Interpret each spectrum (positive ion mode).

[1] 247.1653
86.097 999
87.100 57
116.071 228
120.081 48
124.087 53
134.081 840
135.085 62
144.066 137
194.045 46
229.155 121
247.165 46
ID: C11H23N2O4+; most likely C11H22N2O4 as [M+H]+. No structure assigned. Likely class: Carboxylic acids and derivatives. Retention 1.0 min.
Possible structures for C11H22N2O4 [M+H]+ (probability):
- CCC(C)C(N)C(=O)NC(C(=O)OC)C(C)O (in silico) (10%)
- none of these (90%)
Peak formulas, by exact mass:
- m/z 247.165 C11H23N2O4+ precursor
- m/z 229.155 C11H21N2O3+ loss of H2O
- m/z 144.066 C6H10NO3+
- m/z 134.081 C5H12NO3+
- m/z 120.081 C8H10N+
- m/z 116.071 C5H10NO2+
- m/z 86.097 C5H12N+

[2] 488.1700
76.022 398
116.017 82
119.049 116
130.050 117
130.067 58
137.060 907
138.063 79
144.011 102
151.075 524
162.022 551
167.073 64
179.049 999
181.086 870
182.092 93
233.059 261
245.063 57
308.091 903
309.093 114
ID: C20H30N3O9S+; most likely C20H29N3O9S as [M+H]+. No structure assigned. Retention 1.4 min.
Possible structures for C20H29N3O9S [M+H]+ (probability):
- COc1cc(C(CCO)SCC(NC(=O)CCC(N)C(=O)O)C(=O)NCC(=O)O)ccc1O (in silico) (18%)
- COc1cc(CC(CO)SCC(NC(=O)CCC(N)C(=O)O)C(=O)NCC(=O)O)ccc1O (6%)
- none of these (76%)
Peak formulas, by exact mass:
- m/z 181.086 C10H13O3+
- m/z 162.022 C5H8NO3S+
- m/z 151.075 C9H11O2+
- m/z 144.011 C5H6NO2S+
- m/z 137.060 C8H9O2+
- m/z 130.050 C5H8NO3+
- m/z 119.049 C8H7O+
- m/z 116.017 C4H6NOS+
- m/z 76.022 C2H6NS+

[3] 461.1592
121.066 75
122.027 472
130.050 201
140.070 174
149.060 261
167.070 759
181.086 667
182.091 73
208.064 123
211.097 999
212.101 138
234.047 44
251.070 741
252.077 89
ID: Ion formula C19H29N2O9S+; adduct and structure open. Retention 1.3 min.
Peak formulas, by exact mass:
- m/z 211.097 C11H15O4+
- m/z 208.064 C7H14NO4S+
- m/z 181.086 C10H13O3+
- m/z 167.070 C9H11O3+
- m/z 149.060 C9H9O2+
- m/z 140.070 C7H10NO2+
- m/z 130.050 C5H8NO3+
- m/z 122.027 C3H8NO2S+

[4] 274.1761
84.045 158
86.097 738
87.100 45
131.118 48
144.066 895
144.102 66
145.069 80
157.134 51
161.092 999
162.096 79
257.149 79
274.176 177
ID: C12H24N3O4+; most likely C12H23N3O4 as [M+H]+. No structure assigned. Likely class: Carboxylic acids and derivatives. Retention 1.0 min.
Possible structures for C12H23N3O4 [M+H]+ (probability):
- COC(=O)C(CCC(N)=O)NC(=O)C(N)CC(C)C (in silico) (13%)
- CCC(C)C(N)C(=O)NC(CCC(N)=O)C(=O)OC (in silico) (5%)
- none of these (82%)
Peak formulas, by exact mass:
- m/z 274.176 C12H24N3O4+ precursor
- m/z 257.149 C12H21N2O4+ loss of NH3
- m/z 161.092 C6H13N2O3+
- m/z 157.134 C8H17N2O+
- m/z 144.102 C7H14NO2+
- m/z 144.066 C6H10NO3+
- m/z 131.118 C6H15N2O+
- m/z 86.097 C5H12N+
- m/z 84.045 C4H6NO+

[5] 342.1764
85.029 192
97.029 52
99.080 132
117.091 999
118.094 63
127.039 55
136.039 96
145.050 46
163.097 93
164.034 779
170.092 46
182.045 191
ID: Ion formula C13H28NO9+; adduct and structure open. Retention 1.1 min.
Peak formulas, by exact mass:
- m/z 182.045 C8H8NO4+
- m/z 164.034 C8H6NO3+
- m/z 163.097 C7H15O4+
- m/z 145.050 C6H9O4+
- m/z 127.039 C6H7O3+
- m/z 117.091 C6H13O2+
- m/z 99.080 C6H11O+
- m/z 97.029 C5H5O2+
- m/z 85.029 C4H5O2+

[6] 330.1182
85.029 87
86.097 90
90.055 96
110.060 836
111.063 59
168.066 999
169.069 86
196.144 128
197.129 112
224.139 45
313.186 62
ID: C14H20NO8+; most likely C14H19NO8 as [M+H]+. No structure assigned. Retention 1.2 min.
Possible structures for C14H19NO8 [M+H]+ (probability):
- O=C(CO)Nc1ccccc1OC1OC(CO)C(O)C(O)C1O (in silico) (17%)
- O=C(CO)Nc1ccc(OC2OC(CO)C(O)C(O)C2O)cc1 (in silico) (3%)
- none of these (80%)
Peak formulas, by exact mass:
- m/z 168.066 C8H10NO3+
- m/z 110.060 C6H8NO+
- m/z 90.055 C3H8NO2+
- m/z 86.097 C5H12N+
- m/z 85.029 C4H5O2+

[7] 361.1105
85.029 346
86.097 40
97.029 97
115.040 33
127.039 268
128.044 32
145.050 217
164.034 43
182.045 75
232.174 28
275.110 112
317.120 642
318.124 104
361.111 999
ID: C13H22NaO10+; most likely C13H22O10 as [M+Na]+. No structure assigned. Retention 1.0 min.
Peak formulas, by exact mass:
- m/z 361.111 C13H22NaO10+ precursor
- m/z 317.120 C12H22NaO8+ loss of CO2
- m/z 275.110 C10H20NaO7+ loss of C3H2O3
- m/z 145.050 C6H9O4+
- m/z 127.039 C6H7O3+
- m/z 97.029 C5H5O2+
- m/z 85.029 C4H5O2+

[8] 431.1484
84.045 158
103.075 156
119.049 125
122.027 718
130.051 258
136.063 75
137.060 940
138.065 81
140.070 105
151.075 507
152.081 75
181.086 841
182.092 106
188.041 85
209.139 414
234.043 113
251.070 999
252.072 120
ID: C18H27N2O8S+; most likely C18H26N2O8S as [M+H]+. No structure assigned. Retention 1.2 min.
Possible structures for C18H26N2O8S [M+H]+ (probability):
- COc1cc(C(CCO)SCC(NC(=O)CCC(N)C(=O)O)C(=O)O)ccc1O (in silico) (11%)
- none of these (89%)
Peak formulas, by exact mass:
- m/z 234.043 C8H12NO5S+
- m/z 209.139 C9H21O5+
- m/z 188.041 C3H10NO8+
- m/z 181.086 C10H13O3+
- m/z 151.075 C9H11O2+
- m/z 140.070 C7H10NO2+
- m/z 137.060 C8H9O2+
- m/z 122.027 C3H8NO2S+
- m/z 119.049 C8H7O+
- m/z 103.075 C5H11O2+
- m/z 84.045 C4H6NO+

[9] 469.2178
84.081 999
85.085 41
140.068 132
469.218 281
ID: No confident match or formula. Retention 1.0 min.

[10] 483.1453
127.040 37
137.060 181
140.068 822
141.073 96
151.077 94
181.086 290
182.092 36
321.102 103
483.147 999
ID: No confident match or formula. Retention 1.5 min.

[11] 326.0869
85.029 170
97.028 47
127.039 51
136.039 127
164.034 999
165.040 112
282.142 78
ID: Ion formula C14H16NO8+; adduct and structure open. Retention 1.2 min.
Peak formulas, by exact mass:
- m/z 164.034 C8H6NO3+
- m/z 136.039 C7H6NO2+
- m/z 127.039 C6H7O3+
- m/z 97.028 C5H5O2+
- m/z 85.029 C4H5O2+

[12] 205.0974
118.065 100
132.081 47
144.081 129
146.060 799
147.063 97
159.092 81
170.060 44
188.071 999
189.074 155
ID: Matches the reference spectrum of Tryptophan. Formula C11H12N2O2, ion [M+H]+, structure NC(Cc1c[nH]c2ccccc12)C(=O)O. Ambiguous: O=C(O)CNCc1c[nH]c2ccccc12 fits too. Retention 1.1 min.
Peak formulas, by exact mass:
- m/z 188.071 C11H10NO2+ loss of NH3
- m/z 170.060 C11H8NO+ loss of H2O + NH3
- m/z 159.092 C10H11N2+ loss of CH2O2
- m/z 146.060 C9H8NO+ loss of C2H5NO
- m/z 144.081 C10H10N+ loss of CH3NO2
- m/z 132.081 C9H10N+ loss of C2H3NO2
- m/z 118.065 C8H8N+ loss of C3H5NO2

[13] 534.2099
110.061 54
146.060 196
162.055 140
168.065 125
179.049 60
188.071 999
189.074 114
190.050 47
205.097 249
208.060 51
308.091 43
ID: Unassigned. Retention 1.1 min.

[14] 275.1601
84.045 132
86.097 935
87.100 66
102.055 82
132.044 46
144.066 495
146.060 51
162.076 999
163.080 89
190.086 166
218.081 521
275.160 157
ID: C12H23N2O5+; most likely C12H22N2O5 as [M+H]+. No structure assigned. Retention 1.5 min.
Peak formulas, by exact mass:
- m/z 275.160 C12H23N2O5+ precursor
- m/z 190.086 C11H12NO2+ loss of CH11NO3
- m/z 162.076 C6H12NO4+
- m/z 146.060 C9H8NO+
- m/z 144.066 C6H10NO3+
- m/z 132.044 C8H6NO+
- m/z 102.055 C4H8NO2+
- m/z 86.097 C5H12N+
- m/z 84.045 C4H6NO+

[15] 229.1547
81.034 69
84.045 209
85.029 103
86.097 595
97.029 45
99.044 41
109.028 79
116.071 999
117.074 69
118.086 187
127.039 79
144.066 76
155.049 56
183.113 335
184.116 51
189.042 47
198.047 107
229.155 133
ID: C11H21N2O3+; most likely C11H20N2O3 as [M+H]+. No structure assigned. Retention 1.0 min.
Possible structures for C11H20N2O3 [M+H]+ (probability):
- Leucylproline, CC(C)CC(N)C(=O)N1CCCC1C(=O)O (7%)
- H-Ile-Pro-OH, CCC(C)C(N)C(=O)N1CCCC1C(=O)O (4%)
- none of these (89%)
Peak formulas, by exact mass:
- m/z 229.155 C11H21N2O3+ precursor
- m/z 183.113 C9H15N2O2+ loss of C2H6O
- m/z 144.066 C6H10NO3+ loss of C5H11N
- m/z 127.039 C6H7O3+
- m/z 118.086 C5H12NO2+
- m/z 116.071 C5H10NO2+
- m/z 109.028 C6H5O2+
- m/z 99.044 C5H7O2+
- m/z 97.029 C5H5O2+
- m/z 86.097 C5H12N+
- m/z 85.029 C4H5O2+
- m/z 84.045 C4H6NO+
- m/z 81.034 C5H5O+

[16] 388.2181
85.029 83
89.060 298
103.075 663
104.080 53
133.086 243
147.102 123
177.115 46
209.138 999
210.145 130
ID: C15H34NO10+; most likely C15H30O10 as [M+NH4]+. No structure assigned. Retention 1.2 min.
Possible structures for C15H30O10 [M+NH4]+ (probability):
- COCCOCCOCCOCCOC1OC(CO)C(O)C(O)C1O (in silico) (22%)
- none of these (78%)
Peak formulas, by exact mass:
- m/z 209.138 C9H21O5+
- m/z 147.102 C7H15O3+
- m/z 133.086 C6H13O3+
- m/z 103.075 C5H11O2+
- m/z 89.060 C4H9O2+
- m/z 85.029 C4H5O2+

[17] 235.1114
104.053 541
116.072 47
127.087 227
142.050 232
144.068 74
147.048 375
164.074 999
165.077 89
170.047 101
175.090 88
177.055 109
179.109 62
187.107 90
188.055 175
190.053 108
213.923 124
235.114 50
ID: C9H19N2O3S+; most likely C9H18N2O3S as [M+H]+. No structure assigned. Retention 0.9 min.
Peak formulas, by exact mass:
- m/z 190.053 C7H12NO3S+ loss of C2H7N
- m/z 187.107 C8H15N2O3+ loss of CH4S
- m/z 175.090 C7H15N2OS+ loss of C2H4O2
- m/z 164.074 C6H14NO2S+ loss of C3H5NO
- m/z 147.048 C6H11O2S+ loss of C3H8N2O
- m/z 142.050 C6H8NO3+ loss of C3H11NS
- m/z 127.087 C6H11N2O+
- m/z 104.053 C4H10NS+

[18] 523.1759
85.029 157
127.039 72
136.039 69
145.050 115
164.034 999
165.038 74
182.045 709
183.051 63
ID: DIBOA + O-Hex-Hex, O=C1C(OC2OC(CO)C(OC3OC(CO)C(O)C(O)C3O)C(O)C2O)Oc2ccccc2N1O or a close isomer (C20H27NO14, [M+NH4]+). Retention 0.8 min.
Possible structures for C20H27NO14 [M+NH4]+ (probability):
- DIBOA + O-Hex-Hex, O=C1C(OC2OC(CO)C(OC3OC(CO)C(O)C(O)C3O)C(O)C2O)Oc2ccccc2N1O (37%)
- O=C1C(OC2OC(COC3OC(CO)C(O)C(O)C3O)C(O)C(O)C2O)Oc2ccccc2N1O (in silico) (3%)
- none of these (60%)
Peak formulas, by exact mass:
- m/z 182.045 C8H8NO4+
- m/z 164.034 C8H6NO3+
- m/z 145.050 C6H9O4+
- m/z 136.039 C7H6NO2+
- m/z 127.039 C6H7O3+
- m/z 85.029 C4H5O2+

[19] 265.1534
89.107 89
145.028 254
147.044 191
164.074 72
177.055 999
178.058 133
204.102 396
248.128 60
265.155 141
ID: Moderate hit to Feruloylputrescine, COc1cc(C=CC(=O)NCCCCN)ccc1O; C14H20N2O3 as [M+H]+. The formula is firmer than the structure. Retention 1.1 min.
Peak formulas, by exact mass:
- m/z 265.155 C14H21N2O3+ precursor
- m/z 248.128 C14H18NO3+ loss of NH3
- m/z 177.055 C10H9O3+ loss of C4H12N2
- m/z 147.044 C9H7O2+
- m/z 145.028 C9H5O2+
- m/z 89.107 C4H13N2+

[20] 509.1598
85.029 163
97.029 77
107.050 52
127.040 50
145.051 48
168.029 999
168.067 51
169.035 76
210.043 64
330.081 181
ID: No confident match or formula. Retention 0.9 min.

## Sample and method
Sample origin: Zea mays with Bacillus subtilis
Acquired on: Q-Exactive
Preparation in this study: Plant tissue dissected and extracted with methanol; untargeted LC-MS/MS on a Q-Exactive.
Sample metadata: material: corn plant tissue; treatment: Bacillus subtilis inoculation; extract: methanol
Title: Corn-Bacillus Interaction V
Accession: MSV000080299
